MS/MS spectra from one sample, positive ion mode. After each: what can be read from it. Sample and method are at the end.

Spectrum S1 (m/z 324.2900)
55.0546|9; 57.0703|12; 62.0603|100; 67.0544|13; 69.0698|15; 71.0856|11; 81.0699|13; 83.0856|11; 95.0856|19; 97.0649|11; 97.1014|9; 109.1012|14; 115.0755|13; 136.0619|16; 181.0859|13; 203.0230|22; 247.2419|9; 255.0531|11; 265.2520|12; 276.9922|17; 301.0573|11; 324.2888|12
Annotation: Fragment formulas: 95.0856 C7H11+, 62.0603 C2H8NO+. NAE 18:2, C20H37NO2, [M+H]+; N-acylethanolamine by its class-specific fragments. Elutes at 1.1 min.

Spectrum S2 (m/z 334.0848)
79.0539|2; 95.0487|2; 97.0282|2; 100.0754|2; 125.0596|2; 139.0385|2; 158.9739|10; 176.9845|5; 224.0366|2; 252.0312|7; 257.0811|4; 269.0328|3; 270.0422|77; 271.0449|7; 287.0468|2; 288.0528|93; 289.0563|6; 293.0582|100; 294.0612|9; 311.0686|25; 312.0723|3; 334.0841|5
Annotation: Unknown. Elutes at 1.1 min.

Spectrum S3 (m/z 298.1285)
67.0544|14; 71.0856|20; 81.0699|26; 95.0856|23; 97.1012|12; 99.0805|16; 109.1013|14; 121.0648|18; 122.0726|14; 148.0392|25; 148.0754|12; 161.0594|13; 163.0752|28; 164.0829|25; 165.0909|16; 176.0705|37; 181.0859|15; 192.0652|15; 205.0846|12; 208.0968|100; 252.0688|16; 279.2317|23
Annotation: Assigned ions: 208.0968 C11H14NO3+, 176.0705 C10H10NO2+, 163.0752 C10H11O2+. Tentative composition C14H20NO6+. Confidence 0.77. Elutes at 1.0 min.

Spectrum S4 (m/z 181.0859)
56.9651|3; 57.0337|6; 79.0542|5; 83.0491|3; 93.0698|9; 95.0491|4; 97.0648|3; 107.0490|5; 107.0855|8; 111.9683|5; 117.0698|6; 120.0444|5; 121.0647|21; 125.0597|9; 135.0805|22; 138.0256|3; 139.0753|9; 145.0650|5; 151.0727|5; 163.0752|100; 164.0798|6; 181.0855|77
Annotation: Assigned ions: 163.0752 C10H11O2+, 135.0805 C9H11O+, 121.0647 C8H9O+, 93.0698 C7H9+. The ion is C10H13O3+. Confidence 1.00. Elutes at 1.0 min.

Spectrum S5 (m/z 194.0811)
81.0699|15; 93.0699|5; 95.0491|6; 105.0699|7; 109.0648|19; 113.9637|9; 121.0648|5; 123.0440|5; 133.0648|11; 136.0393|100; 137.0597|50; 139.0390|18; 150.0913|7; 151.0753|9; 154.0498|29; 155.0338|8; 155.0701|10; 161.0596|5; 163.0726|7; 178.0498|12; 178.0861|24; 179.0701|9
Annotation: Assigned ions: 154.0498 C7H8NO3+, 137.0597 C8H9O2+, 136.0393 C7H6NO2+. The ion is C10H12NO3+. Confidence 0.99. Elutes at 1.0 min.

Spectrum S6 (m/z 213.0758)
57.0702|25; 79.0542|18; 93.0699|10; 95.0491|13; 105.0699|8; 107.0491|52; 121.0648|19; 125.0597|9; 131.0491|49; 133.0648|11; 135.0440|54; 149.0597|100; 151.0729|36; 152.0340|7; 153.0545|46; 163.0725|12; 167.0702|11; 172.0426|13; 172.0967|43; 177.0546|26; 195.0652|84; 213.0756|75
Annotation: Main product ions: 195.0652 C10H11O4+, 149.0597 C9H9O2+, 135.0440 C8H7O2+, 107.0491 C7H7O+. C10H13O5+; most likely C10H12O5 as [M+H]+. No structure assigned. Confidence 0.91. Elutes at 1.0 min.
Chance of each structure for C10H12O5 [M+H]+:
7% O=C1CC2C(CC(O)C2C2OC=CO2)O1
3% O=C(O)CC1C2C=CC(O2)C1CC(=O)O
90% something else

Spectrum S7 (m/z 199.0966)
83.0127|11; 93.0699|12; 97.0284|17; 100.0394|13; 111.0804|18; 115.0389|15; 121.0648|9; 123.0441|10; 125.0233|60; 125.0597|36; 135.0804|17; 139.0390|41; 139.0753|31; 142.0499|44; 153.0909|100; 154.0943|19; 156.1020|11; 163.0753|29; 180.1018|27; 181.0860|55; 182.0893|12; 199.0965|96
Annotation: Main product ions: 181.0860 C10H13O3+, 153.0909 C9H13O2+, 139.0390 C7H7O3+, 125.0233 C6H5O3+. The ion is C10H15O4+. Confidence 1.00. Elutes at 1.1 min.

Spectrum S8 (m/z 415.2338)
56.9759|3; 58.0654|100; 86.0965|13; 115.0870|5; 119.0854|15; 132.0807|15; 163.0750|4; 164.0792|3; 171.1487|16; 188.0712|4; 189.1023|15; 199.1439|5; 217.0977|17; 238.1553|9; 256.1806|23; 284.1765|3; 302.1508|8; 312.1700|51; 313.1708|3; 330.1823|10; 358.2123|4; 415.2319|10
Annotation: Main product ions: 312.1700 C18H22N3O2+, 256.1806 C16H22N3+, 217.0977 C12H13N2O2+, 58.0654 C3H8N+. C22H30N4O4, seen as [M+H]+. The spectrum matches Tentoxin, CC(C)CC1NC(=O)C(C)N(C)C(=O)CNC(=O)C(=Cc2ccccc2)N(C)C1=O (MSI level 2). No standard was run, so an isomer is possible. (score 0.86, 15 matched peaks). Elutes at 1.1 min.

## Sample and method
Species: Alternaria
Instrument: Q Exactive
Study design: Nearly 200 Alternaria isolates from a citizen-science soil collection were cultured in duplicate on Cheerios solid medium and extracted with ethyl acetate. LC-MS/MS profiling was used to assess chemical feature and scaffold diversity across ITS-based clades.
Time: 3 weeks
Extract: ethyl acetate
Method: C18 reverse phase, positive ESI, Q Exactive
Material: fungal culture extract
Dataset: Chemical and Genetic Fungal Diversity
Tags: LCMS, ALTERNARIA
